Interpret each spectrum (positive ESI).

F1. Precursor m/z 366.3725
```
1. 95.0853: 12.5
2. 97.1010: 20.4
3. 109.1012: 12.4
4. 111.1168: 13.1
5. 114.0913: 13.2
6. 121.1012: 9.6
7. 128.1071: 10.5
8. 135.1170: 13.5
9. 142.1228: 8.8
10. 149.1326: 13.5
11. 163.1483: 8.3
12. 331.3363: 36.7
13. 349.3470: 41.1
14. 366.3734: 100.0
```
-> C24H48NO+; most likely C24H47NO as [M+H]+. No structure assigned. Estimated probability 0.98. Retention 16.5 min.
Peak formulas, by exact mass: 366.3734 = C24H48NO+ (precursor); 349.3470 = C24H45O+ loss of NH3; 331.3363 = C24H43+ loss of H2O + NH3; 163.1483 = C12H19+; 149.1326 = C11H17+; 142.1228 = C8H16NO+; 135.1170 = C10H15+; 128.1071 = C7H14NO+; 121.1012 = C9H13+; 114.0913 = C6H12NO+; 111.1168 = C8H15+; 109.1012 = C8H13+; 97.1010 = C7H13+; 95.0853 = C7H11+

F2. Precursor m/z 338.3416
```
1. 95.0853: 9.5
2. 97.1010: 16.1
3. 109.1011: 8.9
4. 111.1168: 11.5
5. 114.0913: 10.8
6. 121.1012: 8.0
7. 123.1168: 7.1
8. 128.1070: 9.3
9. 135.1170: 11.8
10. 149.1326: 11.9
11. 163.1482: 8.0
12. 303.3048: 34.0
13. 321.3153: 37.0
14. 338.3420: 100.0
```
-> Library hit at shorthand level: FA 22:1 amide | C22H43NO | [M+H]+. Retention 15.0 min.
Peak formulas, by exact mass: 338.3420 = C22H44NO+ (precursor); 321.3153 = C22H41O+ loss of NH3; 303.3048 = C22H39+ loss of H2O + NH3; 163.1482 = C12H19+ loss of C10H25NO; 149.1326 = C11H17+ loss of C11H27NO; 135.1170 = C10H15+; 128.1070 = C7H14NO+; 123.1168 = C9H15+; 121.1012 = C9H13+; 114.0913 = C6H12NO+; 111.1168 = C8H15+; 109.1011 = C8H13+; 97.1010 = C7H13+

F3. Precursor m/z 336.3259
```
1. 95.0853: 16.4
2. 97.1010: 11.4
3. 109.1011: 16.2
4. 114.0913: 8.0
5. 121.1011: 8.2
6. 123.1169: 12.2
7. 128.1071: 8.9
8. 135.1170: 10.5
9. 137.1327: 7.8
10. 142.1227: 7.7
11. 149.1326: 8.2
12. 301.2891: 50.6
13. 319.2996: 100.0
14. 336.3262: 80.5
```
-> Composition C22H42NO+; not identified further. Estimated probability 0.99. Retention 12.0 min.
Peak formulas, by exact mass: 336.3262 = C22H42NO+ (precursor); 319.2996 = C22H39O+ loss of NH3; 301.2891 = C22H37+ loss of H2O + NH3; 149.1326 = C11H17+ loss of C11H25NO; 142.1227 = C8H16NO+ loss of C14H26; 137.1327 = C10H17+ loss of C12H25NO; 135.1170 = C10H15+; 128.1071 = C7H14NO+; 123.1169 = C9H15+; 121.1011 = C9H13+; 114.0913 = C6H12NO+; 109.1011 = C8H13+; 97.1010 = C7H13+; 95.0853 = C7H11+

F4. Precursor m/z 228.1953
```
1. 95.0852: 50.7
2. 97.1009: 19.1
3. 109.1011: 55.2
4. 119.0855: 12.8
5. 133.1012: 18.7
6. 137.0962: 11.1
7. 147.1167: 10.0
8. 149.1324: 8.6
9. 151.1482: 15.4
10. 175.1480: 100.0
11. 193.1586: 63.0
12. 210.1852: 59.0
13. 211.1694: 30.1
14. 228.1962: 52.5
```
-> Composition C13H26NO2+; not identified further. Estimated probability 1.00. Retention 9.8 min.
Peak formulas, by exact mass: 228.1962 = C13H26NO2+ (precursor); 211.1694 = C13H23O2+ loss of NH3; 210.1852 = C13H24NO+ loss of H2O; 193.1586 = C13H21O+ loss of H2O + NH3; 175.1480 = C13H19+ loss of 2 H2O + NH3; 151.1482 = C11H19+ loss of C2H7NO2; 149.1324 = C11H17+ loss of C2H9NO2; 147.1167 = C11H15+ loss of C2H11NO2; 133.1012 = C10H13+ loss of C3H13NO2; 119.0855 = C9H11+ loss of C4H15NO2; 109.1011 = C8H13+ loss of C5H13NO2; 97.1009 = C7H13+ loss of C6H13NO2; 95.0852 = C7H11+ loss of C6H15NO2

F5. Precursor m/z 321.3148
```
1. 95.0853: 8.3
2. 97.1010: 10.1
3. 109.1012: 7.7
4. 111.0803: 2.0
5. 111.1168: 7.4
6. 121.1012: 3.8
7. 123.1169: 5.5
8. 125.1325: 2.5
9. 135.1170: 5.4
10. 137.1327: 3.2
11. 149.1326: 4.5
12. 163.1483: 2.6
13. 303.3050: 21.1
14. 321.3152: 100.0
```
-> Level 3: related to the [M+H-H2O]+ ion of Lactobacillic acid, CCCCCCC1CC1CCCCCCCCCC(=O)O, with +C3H6 (+42.0470 Da). That gives C22H41O+. Retention 13.8 min.
Peak formulas, by exact mass: 321.3152 = C22H41O+ (precursor); 303.3050 = C22H39+ loss of H2O; 163.1483 = C12H19+ loss of C10H22O; 149.1326 = C11H17+ loss of C11H24O; 137.1327 = C10H17+ loss of C12H24O; 135.1170 = C10H15+ loss of C12H26O; 125.1325 = C9H17+ loss of C13H24O; 123.1169 = C9H15+ loss of C13H26O; 121.1012 = C9H13+; 111.1168 = C8H15+; 111.0803 = C7H11O+; 109.1012 = C8H13+; 97.1010 = C7H13+; 95.0853 = C7H11+

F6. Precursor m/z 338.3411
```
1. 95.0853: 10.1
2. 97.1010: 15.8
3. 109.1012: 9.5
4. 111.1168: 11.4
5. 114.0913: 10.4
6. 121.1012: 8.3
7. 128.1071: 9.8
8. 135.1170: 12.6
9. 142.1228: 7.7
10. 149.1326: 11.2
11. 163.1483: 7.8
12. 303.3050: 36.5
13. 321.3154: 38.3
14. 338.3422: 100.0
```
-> C22H43NO, seen as [M+H]+: FA 22:1 amide. Retention 13.8 min.
Peak formulas, by exact mass: 338.3422 = C22H44NO+ (precursor); 321.3154 = C22H41O+ loss of NH3; 303.3050 = C22H39+ loss of H2O + NH3; 163.1483 = C12H19+ loss of C10H25NO; 149.1326 = C11H17+ loss of C11H27NO; 142.1228 = C8H16NO+ loss of C14H28; 135.1170 = C10H15+; 128.1071 = C7H14NO+; 121.1012 = C9H13+; 114.0913 = C6H12NO+; 111.1168 = C8H15+; 109.1012 = C8H13+; 97.1010 = C7H13+

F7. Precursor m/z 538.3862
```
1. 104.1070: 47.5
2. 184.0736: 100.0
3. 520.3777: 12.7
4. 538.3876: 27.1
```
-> LPC 19:0, C27H56NO7P, [M+H]+; lysophosphatidylcholine by its class-specific fragments. Retention 9.9 min.
Peak formulas, by exact mass: 538.3876 = C27H57NO7P+ (precursor); 520.3777 = C27H55NO6P+ loss of H2O; 184.0736 = C5H15NO4P+; 104.1070 = C5H14NO+

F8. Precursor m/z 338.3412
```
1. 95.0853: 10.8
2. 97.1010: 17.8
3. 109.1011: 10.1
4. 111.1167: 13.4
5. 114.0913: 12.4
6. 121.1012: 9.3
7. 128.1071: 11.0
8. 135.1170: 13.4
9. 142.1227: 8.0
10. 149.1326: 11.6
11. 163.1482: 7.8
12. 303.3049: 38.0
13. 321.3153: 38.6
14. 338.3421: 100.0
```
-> C22H43NO, seen as [M+H]+: FA 22:1 amide. Retention 14.1 min.
Peak formulas, by exact mass: 338.3421 = C22H44NO+ (precursor); 321.3153 = C22H41O+ loss of NH3; 303.3049 = C22H39+ loss of H2O + NH3; 163.1482 = C12H19+ loss of C10H25NO; 149.1326 = C11H17+ loss of C11H27NO; 142.1227 = C8H16NO+ loss of C14H28; 135.1170 = C10H15+; 128.1071 = C7H14NO+; 121.1012 = C9H13+; 114.0913 = C6H12NO+; 111.1167 = C8H15+; 109.1011 = C8H13+; 97.1010 = C7H13+

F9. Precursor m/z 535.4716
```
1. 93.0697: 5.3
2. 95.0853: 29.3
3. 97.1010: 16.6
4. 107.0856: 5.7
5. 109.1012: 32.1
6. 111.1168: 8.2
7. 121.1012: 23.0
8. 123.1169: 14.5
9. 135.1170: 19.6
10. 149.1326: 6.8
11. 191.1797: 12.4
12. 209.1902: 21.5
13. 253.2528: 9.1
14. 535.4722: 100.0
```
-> Composition C34H63O4+; not identified further. Estimated probability 0.95. Retention 13.7 min.
Peak formulas, by exact mass: 535.4722 = C34H63O4+ (precursor); 253.2528 = C17H33O+; 209.1902 = C14H25O+; 191.1797 = C14H23+; 149.1326 = C11H17+; 135.1170 = C10H15+; 123.1169 = C9H15+; 121.1012 = C9H13+; 111.1168 = C8H15+; 109.1012 = C8H13+; 107.0856 = C8H11+; 97.1010 = C7H13+; 95.0853 = C7H11+; 93.0697 = C7H9+

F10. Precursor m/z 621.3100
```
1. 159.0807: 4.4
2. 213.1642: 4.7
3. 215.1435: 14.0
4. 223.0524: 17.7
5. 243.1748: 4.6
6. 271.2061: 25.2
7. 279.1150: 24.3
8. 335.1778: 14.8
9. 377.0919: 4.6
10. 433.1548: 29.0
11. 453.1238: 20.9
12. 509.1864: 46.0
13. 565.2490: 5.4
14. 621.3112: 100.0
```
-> C33H51O7P2+; most likely C33H50O7P2 as [M+H]+. No structure assigned. Estimated probability 0.96. Retention 12.1 min.
Peak formulas, by exact mass: 621.3112 = C33H51O7P2+ (precursor); 565.2490 = C29H43O7P2+ loss of C4H8; 509.1864 = C25H35O7P2+ loss of C8H16; 453.1238 = C21H27O7P2+ loss of C12H24; 433.1548 = C19H31O7P2+ loss of C14H20; 377.0919 = C15H23O7P2+; 335.1778 = C19H28O3P+; 279.1150 = C15H20O3P+; 271.2061 = C19H27O+; 243.1748 = C17H23O+; 223.0524 = C11H12O3P+; 215.1435 = C15H19O+; 213.1642 = C16H21+; 159.0807 = C11H11O+
Ranked candidates for C33H50O7P2 [M+H]+: CC(C)(C)c1ccc(OP2OCC3(CO2)COP(=O)(Oc2ccc(C(C)(C)C)cc2C(C)(C)C)OC3)c(C(C)(C)C)c1 (0.30); CC(C)(C)c1ccc(OP2(=O)OCC3(CO2)COP(=O)(c2ccc(C(C)(C)C)cc2C(C)(C)C)OC3)c(C(C)(C)C)c1 (in silico) (0.04); other (0.66)

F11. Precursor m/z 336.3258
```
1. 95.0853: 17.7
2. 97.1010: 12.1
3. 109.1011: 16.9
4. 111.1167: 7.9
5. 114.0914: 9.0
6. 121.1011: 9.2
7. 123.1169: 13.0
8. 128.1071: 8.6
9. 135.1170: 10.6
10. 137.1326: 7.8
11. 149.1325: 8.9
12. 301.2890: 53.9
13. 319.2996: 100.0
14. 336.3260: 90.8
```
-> Composition C22H42NO+; not identified further. Estimated probability 0.98. Retention 12.5 min.
Peak formulas, by exact mass: 336.3260 = C22H42NO+ (precursor); 319.2996 = C22H39O+ loss of NH3; 301.2890 = C22H37+ loss of H2O + NH3; 149.1325 = C11H17+ loss of C11H25NO; 137.1326 = C10H17+ loss of C12H25NO; 135.1170 = C10H15+; 128.1071 = C7H14NO+; 123.1169 = C9H15+; 121.1011 = C9H13+; 114.0914 = C6H12NO+; 111.1167 = C8H15+; 109.1011 = C8H13+; 97.1010 = C7H13+; 95.0853 = C7H11+

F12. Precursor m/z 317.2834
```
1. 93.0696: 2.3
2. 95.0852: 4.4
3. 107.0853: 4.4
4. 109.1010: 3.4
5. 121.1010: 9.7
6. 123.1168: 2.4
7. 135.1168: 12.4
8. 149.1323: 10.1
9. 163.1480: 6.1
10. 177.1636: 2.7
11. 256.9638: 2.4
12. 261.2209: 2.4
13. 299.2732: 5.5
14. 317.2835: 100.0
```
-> Composition C22H37O+; not identified further. Estimated probability 1.00. Retention 10.6 min.
Peak formulas, by exact mass: 317.2835 = C22H37O+ (precursor); 299.2732 = C22H35+ loss of H2O; 261.2209 = C18H29O+ loss of C4H8; 177.1636 = C13H21+ loss of C9H16O; 163.1480 = C12H19+ loss of C10H18O; 149.1323 = C11H17+ loss of C11H20O; 135.1168 = C10H15+ loss of C12H22O; 123.1168 = C9H15+ loss of C13H22O; 121.1010 = C9H13+ loss of C13H24O; 109.1010 = C8H13+; 107.0853 = C8H11+; 95.0852 = C7H11+; 93.0696 = C7H9+

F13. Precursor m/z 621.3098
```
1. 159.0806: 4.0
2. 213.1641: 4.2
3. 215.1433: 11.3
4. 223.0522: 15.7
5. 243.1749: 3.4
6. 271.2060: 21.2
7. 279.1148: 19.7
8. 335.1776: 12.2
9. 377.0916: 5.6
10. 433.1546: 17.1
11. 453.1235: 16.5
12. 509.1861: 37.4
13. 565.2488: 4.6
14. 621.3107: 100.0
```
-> C33H51O7P2+; most likely C33H50O7P2 as [M+H]+. No structure assigned. Estimated probability 0.96. Retention 12.5 min.
Peak formulas, by exact mass: 621.3107 = C33H51O7P2+ (precursor); 565.2488 = C29H43O7P2+ loss of C4H8; 509.1861 = C25H35O7P2+ loss of C8H16; 453.1235 = C21H27O7P2+ loss of C12H24; 433.1546 = C19H31O7P2+ loss of C14H20; 377.0916 = C15H23O7P2+; 335.1776 = C19H28O3P+; 279.1148 = C15H20O3P+; 271.2060 = C19H27O+; 243.1749 = C17H23O+; 223.0522 = C11H12O3P+; 215.1433 = C15H19O+; 213.1641 = C16H21+; 159.0806 = C11H11O+
Ranked candidates for C33H50O7P2 [M+H]+: CC(C)(C)c1ccc(OP2OCC3(CO2)COP(=O)(Oc2ccc(C(C)(C)C)cc2C(C)(C)C)OC3)c(C(C)(C)C)c1 (0.30); CC(C)(C)c1ccc(OP2(=O)OCC3(CO2)COP(=O)(c2ccc(C(C)(C)C)cc2C(C)(C)C)OC3)c(C(C)(C)C)c1 (in silico) (0.04); other (0.66)

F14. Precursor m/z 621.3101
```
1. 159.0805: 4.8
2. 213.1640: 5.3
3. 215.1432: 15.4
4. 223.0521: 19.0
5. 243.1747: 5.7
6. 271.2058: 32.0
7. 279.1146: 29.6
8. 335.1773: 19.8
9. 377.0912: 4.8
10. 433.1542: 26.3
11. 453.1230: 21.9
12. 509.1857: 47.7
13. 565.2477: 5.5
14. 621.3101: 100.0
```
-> C33H51O7P2+; most likely C33H50O7P2 as [M+H]+. No structure assigned. Estimated probability 0.96. Retention 12.7 min.
Peak formulas, by exact mass: 621.3101 = C33H51O7P2+ (precursor); 565.2477 = C29H43O7P2+ loss of C4H8; 509.1857 = C25H35O7P2+ loss of C8H16; 453.1230 = C21H27O7P2+ loss of C12H24; 433.1542 = C19H31O7P2+ loss of C14H20; 377.0912 = C15H23O7P2+; 335.1773 = C19H28O3P+; 279.1146 = C15H20O3P+; 271.2058 = C19H27O+; 243.1747 = C17H23O+; 223.0521 = C11H12O3P+; 215.1432 = C15H19O+; 213.1640 = C16H21+; 159.0805 = C11H11O+
Ranked candidates for C33H50O7P2 [M+H]+: CC(C)(C)c1ccc(OP2OCC3(CO2)COP(=O)(Oc2ccc(C(C)(C)C)cc2C(C)(C)C)OC3)c(C(C)(C)C)c1 (0.30); CC(C)(C)c1ccc(OP2(=O)OCC3(CO2)COP(=O)(c2ccc(C(C)(C)C)cc2C(C)(C)C)OC3)c(C(C)(C)C)c1 (in silico) (0.04); other (0.66)

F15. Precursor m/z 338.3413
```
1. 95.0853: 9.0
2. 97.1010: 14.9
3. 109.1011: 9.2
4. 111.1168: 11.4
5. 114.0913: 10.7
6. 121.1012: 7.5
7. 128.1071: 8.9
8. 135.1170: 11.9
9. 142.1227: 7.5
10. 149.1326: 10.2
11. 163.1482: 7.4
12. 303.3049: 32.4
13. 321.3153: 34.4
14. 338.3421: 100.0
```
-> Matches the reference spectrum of FA 22:1 amide: C22H43NO, ion [M+H]+. Retention 14.2 min.
Peak formulas, by exact mass: 338.3421 = C22H44NO+ (precursor); 321.3153 = C22H41O+ loss of NH3; 303.3049 = C22H39+ loss of H2O + NH3; 163.1482 = C12H19+ loss of C10H25NO; 149.1326 = C11H17+ loss of C11H27NO; 142.1227 = C8H16NO+ loss of C14H28; 135.1170 = C10H15+; 128.1071 = C7H14NO+; 121.1012 = C9H13+; 114.0913 = C6H12NO+; 111.1168 = C8H15+; 109.1011 = C8H13+; 97.1010 = C7H13+

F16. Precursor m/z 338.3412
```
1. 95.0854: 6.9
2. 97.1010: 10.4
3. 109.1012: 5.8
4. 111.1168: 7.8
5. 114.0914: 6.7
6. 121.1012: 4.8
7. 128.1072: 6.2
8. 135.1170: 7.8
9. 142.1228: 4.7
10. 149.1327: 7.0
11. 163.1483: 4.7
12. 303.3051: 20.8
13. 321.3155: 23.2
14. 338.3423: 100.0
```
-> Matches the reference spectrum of FA 22:1 amide: C22H43NO, ion [M+H]+. Retention 14.4 min.
Peak formulas, by exact mass: 338.3423 = C22H44NO+ (precursor); 321.3155 = C22H41O+ loss of NH3; 303.3051 = C22H39+ loss of H2O + NH3; 163.1483 = C12H19+ loss of C10H25NO; 149.1327 = C11H17+ loss of C11H27NO; 142.1228 = C8H16NO+ loss of C14H28; 135.1170 = C10H15+; 128.1072 = C7H14NO+; 121.1012 = C9H13+; 114.0914 = C6H12NO+; 111.1168 = C8H15+; 109.1012 = C8H13+; 97.1010 = C7H13+

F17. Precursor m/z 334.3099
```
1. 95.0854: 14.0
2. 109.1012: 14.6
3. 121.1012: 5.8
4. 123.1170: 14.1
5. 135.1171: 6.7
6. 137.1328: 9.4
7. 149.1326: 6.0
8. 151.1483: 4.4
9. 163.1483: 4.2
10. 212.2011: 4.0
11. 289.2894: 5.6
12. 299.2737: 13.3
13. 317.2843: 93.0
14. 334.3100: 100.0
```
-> Composition C22H40NO+; not identified further. Estimated probability 1.00. Retention 10.8 min.
Peak formulas, by exact mass: 334.3100 = C22H40NO+ (precursor); 317.2843 = C22H37O+ loss of NH3; 299.2737 = C22H35+ loss of H2O + NH3; 289.2894 = C21H37+ loss of CH3NO; 212.2011 = C13H26NO+ loss of C9H14; 163.1483 = C12H19+ loss of C10H21NO; 151.1483 = C11H19+ loss of C11H21NO; 149.1326 = C11H17+ loss of C11H23NO; 137.1328 = C10H17+ loss of C12H23NO; 135.1171 = C10H15+ loss of C12H25NO; 123.1170 = C9H15+; 121.1012 = C9H13+; 109.1012 = C8H13+; 95.0854 = C7H11+

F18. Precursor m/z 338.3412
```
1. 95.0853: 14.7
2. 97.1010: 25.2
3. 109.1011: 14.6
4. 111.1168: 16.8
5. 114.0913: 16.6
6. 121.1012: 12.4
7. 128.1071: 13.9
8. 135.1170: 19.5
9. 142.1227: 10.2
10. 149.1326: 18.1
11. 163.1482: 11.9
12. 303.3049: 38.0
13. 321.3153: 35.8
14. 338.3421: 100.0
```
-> C22H44NO+; most likely C22H43NO as [M+H]+. No structure assigned. Likely class: Fatty Acyls. Estimated probability 0.97. Retention 14.6 min.
Peak formulas, by exact mass: 338.3421 = C22H44NO+ (precursor); 321.3153 = C22H41O+ loss of NH3; 303.3049 = C22H39+ loss of H2O + NH3; 163.1482 = C12H19+ loss of C10H25NO; 149.1326 = C11H17+ loss of C11H27NO; 142.1227 = C8H16NO+ loss of C14H28; 135.1170 = C10H15+; 128.1071 = C7H14NO+; 121.1012 = C9H13+; 114.0913 = C6H12NO+; 111.1168 = C8H15+; 109.1011 = C8H13+; 97.1010 = C7H13+; 95.0853 = C7H11+

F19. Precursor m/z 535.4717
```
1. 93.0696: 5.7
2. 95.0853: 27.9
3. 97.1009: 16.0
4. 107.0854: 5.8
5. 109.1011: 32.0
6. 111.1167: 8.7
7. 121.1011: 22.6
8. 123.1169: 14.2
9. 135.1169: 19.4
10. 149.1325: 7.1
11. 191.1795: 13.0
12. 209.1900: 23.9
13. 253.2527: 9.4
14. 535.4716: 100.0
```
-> Composition C34H63O4+; not identified further. Estimated probability 0.95. Retention 13.6 min.
Peak formulas, by exact mass: 535.4716 = C34H63O4+ (precursor); 253.2527 = C17H33O+; 209.1900 = C14H25O+; 191.1795 = C14H23+; 149.1325 = C11H17+; 135.1169 = C10H15+; 123.1169 = C9H15+; 121.1011 = C9H13+; 111.1167 = C8H15+; 109.1011 = C8H13+; 107.0854 = C8H11+; 97.1009 = C7H13+; 95.0853 = C7H11+; 93.0696 = C7H9+

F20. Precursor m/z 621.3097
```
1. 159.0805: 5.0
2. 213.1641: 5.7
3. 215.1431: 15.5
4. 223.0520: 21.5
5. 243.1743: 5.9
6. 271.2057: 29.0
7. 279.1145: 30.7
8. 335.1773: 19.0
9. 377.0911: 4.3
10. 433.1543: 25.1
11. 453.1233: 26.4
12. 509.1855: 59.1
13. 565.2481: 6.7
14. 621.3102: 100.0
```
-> C33H51O7P2+; most likely C33H50O7P2 as [M+H]+. No structure assigned. Likely class: Benzene and substituted derivatives. Estimated probability 0.96. Retention 12.4 min.
Peak formulas, by exact mass: 621.3102 = C33H51O7P2+ (precursor); 565.2481 = C29H43O7P2+ loss of C4H8; 509.1855 = C25H35O7P2+ loss of C8H16; 453.1233 = C21H27O7P2+ loss of C12H24; 433.1543 = C19H31O7P2+ loss of C14H20; 377.0911 = C15H23O7P2+; 335.1773 = C19H28O3P+; 279.1145 = C15H20O3P+; 271.2057 = C19H27O+; 243.1743 = C17H23O+; 223.0520 = C11H12O3P+; 215.1431 = C15H19O+; 213.1641 = C16H21+; 159.0805 = C11H11O+
Ranked candidates for C33H50O7P2 [M+H]+: CC(C)(C)c1ccc(OP2OCC3(CO2)COP(=O)(Oc2ccc(C(C)(C)C)cc2C(C)(C)C)OC3)c(C(C)(C)C)c1 (0.30); CC(C)(C)c1ccc(OP2(=O)OCC3(CO2)COP(=O)(c2ccc(C(C)(C)C)cc2C(C)(C)C)OC3)c(C(C)(C)C)c1 (in silico) (0.04); other (0.66)

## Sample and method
Acquired on: LTQ Velos ETD
Method: lipidomics LC-MS/MS positive mode
Run type: pooled QC
Data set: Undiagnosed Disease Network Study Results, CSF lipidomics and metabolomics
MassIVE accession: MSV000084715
